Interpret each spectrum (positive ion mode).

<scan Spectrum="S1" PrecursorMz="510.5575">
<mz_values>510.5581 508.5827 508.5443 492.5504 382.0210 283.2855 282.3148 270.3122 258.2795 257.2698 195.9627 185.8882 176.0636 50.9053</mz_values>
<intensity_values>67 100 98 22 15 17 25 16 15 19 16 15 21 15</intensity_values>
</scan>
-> No confident match or formula. Elutes at 12.4 min.

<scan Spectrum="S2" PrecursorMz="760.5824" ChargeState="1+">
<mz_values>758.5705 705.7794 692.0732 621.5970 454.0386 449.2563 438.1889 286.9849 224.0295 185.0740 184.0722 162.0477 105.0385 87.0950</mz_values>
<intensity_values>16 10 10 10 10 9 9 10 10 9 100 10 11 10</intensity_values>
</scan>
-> Fragments are those of a phosphatidylcholine. Mass fits PC 34:1, C42H82NO8P, as [M+H]+. Sum composition; the individual chains are not resolved. Elutes at 6.3 min.

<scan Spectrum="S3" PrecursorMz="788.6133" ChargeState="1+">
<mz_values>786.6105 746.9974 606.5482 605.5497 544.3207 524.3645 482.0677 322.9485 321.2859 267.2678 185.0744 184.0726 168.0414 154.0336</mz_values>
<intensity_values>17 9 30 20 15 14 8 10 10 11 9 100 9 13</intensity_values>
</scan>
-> Lipid: PC 36:1 (C44H86NO8P, [M+H]+). Elutes at 6.8 min.

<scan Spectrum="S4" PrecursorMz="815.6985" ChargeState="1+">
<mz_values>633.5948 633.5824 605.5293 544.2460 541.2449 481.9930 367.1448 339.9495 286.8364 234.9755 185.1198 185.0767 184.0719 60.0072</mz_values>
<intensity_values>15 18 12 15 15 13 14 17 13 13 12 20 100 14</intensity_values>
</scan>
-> Lipid: SM 42:1;O2 (C47H95N2O6P, [M+H]+). Sum composition; the individual chains are not resolved. Elutes at 7.0 min.

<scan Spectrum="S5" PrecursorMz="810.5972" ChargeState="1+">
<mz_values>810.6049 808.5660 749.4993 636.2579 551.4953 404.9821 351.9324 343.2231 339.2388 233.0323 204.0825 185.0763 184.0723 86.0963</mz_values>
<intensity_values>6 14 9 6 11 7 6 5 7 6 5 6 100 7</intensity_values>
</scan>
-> Level 3: PC 38:4 | C46H84NO8P | [M+H]+. Sum composition; the individual chains are not resolved. Elutes at 7.7 min.

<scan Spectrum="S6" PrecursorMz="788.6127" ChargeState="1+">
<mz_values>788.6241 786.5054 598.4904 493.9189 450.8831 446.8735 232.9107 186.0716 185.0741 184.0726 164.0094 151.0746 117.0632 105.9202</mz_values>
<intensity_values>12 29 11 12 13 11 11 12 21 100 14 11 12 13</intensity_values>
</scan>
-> [M+H]+ of PC 36:1, C44H86NO8P (rule-based lipid annotation). Elutes at 12.0 min.

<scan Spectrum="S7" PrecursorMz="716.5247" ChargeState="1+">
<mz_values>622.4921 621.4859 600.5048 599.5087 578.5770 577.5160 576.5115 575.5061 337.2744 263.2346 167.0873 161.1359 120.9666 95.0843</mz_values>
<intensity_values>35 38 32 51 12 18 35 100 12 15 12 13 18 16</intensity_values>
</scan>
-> [M+H]+ of PE 34:2, C39H74NO8P (rule-based lipid annotation). Sum composition; the individual chains are not resolved. Elutes at 11.5 min.

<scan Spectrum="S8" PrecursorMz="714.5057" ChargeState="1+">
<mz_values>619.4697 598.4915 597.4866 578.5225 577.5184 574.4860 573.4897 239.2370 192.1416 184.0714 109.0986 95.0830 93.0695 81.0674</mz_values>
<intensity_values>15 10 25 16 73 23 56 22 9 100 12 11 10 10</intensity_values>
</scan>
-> Assigned ions: 577.5184 C37H69O4+, 573.4897 C37H65O4+. Composition C39H73NO8P+; not identified further. Class: Glycerophospholipids. (p = 0.97). Elutes at 9.3 min.

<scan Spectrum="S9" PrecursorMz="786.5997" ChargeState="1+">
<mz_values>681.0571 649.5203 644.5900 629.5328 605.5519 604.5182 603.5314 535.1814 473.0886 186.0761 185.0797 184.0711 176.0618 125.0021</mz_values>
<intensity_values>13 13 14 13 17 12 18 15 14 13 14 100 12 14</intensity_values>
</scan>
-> [M+H]+ of PC 36:2, C44H84NO8P (rule-based lipid annotation). Sum composition; the individual chains are not resolved. Elutes at 6.6 min.

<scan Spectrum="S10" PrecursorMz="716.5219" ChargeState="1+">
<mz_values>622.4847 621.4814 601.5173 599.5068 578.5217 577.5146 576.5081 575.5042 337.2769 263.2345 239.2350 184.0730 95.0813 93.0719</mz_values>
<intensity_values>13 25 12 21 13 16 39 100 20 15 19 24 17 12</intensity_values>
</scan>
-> Assigned ions: 621.4814 C34H70O7P+, 577.5146 C37H69O4+, 575.5042 C37H67O4+, 239.2350 C16H31O+. Composition C39H75NO8P+; not identified further. Class: Glycerophospholipids. (p = 0.99). Elutes at 13.1 min.

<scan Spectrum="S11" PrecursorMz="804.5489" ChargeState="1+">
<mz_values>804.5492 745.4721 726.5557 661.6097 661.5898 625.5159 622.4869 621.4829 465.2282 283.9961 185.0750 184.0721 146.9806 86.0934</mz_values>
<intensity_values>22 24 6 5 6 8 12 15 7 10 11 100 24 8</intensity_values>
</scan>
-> Composition C44H80NNaO8P+; not identified further. Class: Glycerophospholipids. (p = 0.98). Elutes at 9.9 min.

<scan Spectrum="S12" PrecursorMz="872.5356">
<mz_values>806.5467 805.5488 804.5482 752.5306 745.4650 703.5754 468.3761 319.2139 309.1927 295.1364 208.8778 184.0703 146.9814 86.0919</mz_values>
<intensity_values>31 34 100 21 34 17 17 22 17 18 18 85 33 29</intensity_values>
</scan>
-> Not annotated. Elutes at 10.1 min.

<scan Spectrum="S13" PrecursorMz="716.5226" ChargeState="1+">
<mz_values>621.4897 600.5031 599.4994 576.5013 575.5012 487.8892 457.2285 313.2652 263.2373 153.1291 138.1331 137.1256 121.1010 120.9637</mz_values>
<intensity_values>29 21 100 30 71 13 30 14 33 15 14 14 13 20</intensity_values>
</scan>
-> Peaks explained: 575.5012 C37H67O4+, 263.2373 C18H31O+. PE 34:2, C39H74NO8P, [M+H]+; phosphatidylethanolamine by its class-specific fragments. Elutes at 12.4 min.

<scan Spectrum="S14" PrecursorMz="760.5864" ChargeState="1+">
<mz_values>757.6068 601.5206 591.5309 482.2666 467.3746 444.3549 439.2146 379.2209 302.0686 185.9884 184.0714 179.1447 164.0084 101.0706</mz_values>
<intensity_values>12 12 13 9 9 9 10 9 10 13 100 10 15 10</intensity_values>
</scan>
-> Level 3: PC 34:1 | C42H82NO8P | [M+H]+. Sum composition; the individual chains are not resolved. Elutes at 12.4 min.

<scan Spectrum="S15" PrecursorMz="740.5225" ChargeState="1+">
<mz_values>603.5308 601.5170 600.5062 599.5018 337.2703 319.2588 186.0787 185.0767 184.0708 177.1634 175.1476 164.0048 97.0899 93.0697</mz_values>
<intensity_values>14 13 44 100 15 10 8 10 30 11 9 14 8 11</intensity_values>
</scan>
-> Composition C41H75NO8P+; not identified further. Class: Glycerophospholipids. (p = 0.99). Elutes at 8.3 min.

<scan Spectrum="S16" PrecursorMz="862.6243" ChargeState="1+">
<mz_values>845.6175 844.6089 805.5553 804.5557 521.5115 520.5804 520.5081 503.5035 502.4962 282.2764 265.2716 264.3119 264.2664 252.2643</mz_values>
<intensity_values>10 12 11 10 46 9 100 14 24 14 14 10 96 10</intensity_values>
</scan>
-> Level 3: C46H87NO13 | [M+H]+ | Hex2Cer 18:1;O2/16:0 or isomer. Double-bond positions are not determined. Elutes at 10.4 min.

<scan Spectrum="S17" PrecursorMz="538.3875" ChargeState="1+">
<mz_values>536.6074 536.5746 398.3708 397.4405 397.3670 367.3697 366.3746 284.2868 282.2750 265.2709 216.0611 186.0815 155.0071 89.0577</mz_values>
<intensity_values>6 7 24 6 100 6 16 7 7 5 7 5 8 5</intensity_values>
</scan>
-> LPE 22:0, C27H56NO7P, [M+H]+; lysophosphatidylethanolamine by its class-specific fragments. Elutes at 8.9 min.

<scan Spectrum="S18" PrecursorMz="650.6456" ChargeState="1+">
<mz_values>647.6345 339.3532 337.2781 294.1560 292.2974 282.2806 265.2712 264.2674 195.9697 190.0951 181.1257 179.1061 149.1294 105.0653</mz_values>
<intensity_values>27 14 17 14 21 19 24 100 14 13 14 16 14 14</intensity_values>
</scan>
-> Assigned ions: 292.2974 C20H38N+, 282.2806 C18H36NO+, 264.2674 C18H34N+. Head-group and chain ions give ceramide: Cer 18:1;O2/24:0, C42H83NO3, [M+H]+. Double-bond positions are not determined. Elutes at 11.3 min.

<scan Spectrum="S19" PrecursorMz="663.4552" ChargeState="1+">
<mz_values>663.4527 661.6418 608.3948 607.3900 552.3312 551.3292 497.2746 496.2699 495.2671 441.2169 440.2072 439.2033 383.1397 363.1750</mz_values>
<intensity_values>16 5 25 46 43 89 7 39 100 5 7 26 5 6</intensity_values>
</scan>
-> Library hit: Tris(2,4-di-tert-butylphenyl)phosphate; C42H63O4P; [M+H]+; CC(C)(C)c1ccc(OP(=O)(Oc2ccc(C(C)(C)C)cc2C(C)(C)C)Oc2ccc(C(C)(C)C)cc2C(C)(C)C)c(C(C)(C)C)c1. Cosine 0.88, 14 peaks. Elutes at 13.0 min.

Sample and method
Study organism: Homo sapiens
Instrument: maXis
Study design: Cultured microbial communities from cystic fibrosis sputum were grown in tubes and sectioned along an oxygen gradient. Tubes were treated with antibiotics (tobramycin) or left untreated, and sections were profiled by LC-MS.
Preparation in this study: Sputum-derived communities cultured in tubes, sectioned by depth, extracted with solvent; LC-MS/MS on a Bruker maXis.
Treatment: tobramycin
Material: sputum culture section
Project: 3D WinCF Tubes
Tags: cystic fibrosis
